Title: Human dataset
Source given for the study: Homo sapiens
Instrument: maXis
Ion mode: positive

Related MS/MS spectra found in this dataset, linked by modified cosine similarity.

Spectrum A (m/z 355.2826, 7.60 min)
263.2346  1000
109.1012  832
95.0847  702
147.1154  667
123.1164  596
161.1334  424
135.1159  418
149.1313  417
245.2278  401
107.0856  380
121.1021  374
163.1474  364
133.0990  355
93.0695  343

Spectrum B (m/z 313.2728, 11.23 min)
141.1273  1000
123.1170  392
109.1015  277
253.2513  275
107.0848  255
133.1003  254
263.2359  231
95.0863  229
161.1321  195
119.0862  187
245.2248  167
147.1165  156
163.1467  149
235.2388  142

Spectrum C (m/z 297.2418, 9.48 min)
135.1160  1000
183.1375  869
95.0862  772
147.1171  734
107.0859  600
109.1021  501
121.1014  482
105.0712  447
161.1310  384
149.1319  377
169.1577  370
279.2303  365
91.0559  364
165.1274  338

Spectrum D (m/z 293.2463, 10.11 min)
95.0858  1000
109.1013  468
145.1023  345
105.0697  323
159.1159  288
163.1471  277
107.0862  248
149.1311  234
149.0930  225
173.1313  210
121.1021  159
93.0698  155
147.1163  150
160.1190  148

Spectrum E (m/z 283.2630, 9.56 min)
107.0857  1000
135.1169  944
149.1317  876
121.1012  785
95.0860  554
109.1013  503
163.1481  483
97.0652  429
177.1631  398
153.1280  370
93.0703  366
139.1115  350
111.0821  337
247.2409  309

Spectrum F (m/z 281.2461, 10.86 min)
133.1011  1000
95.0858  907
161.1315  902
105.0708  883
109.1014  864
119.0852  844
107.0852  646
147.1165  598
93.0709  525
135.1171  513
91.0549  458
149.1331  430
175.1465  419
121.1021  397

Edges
A - F: 74.0366 (+C3H6O2)
E - F: 2.0170 (+H2)
B - F: 32.0267 (+CH4O)
C - F: 15.9958 (+O)
D - F: 12.0003 (+C)

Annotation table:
A: C21H39O4+; most likely C21H38O4 as [M+H]+. No structure assigned. Likely class: Fatty Acyls.
F: Composition C18H33O2+; not identified further. Likely class: Fatty Acyls. Estimated probability 1.00.
E: Composition C18H35O2+; not identified further. Likely class: Fatty Acyls.
B: Main product ions: 253.2513 C17H33O+, 141.1273 C9H17O+, 123.1170 C9H15+, 109.1015 C8H13+. C19H37O3+; most likely C19H36O3 as [M+H]+. No structure assigned. Likely class: Fatty Acyls. Estimated probability 0.98.
C: Tentative composition C18H33O3+. Estimated probability 0.75.
D: Composition C19H33O2+; not identified further.
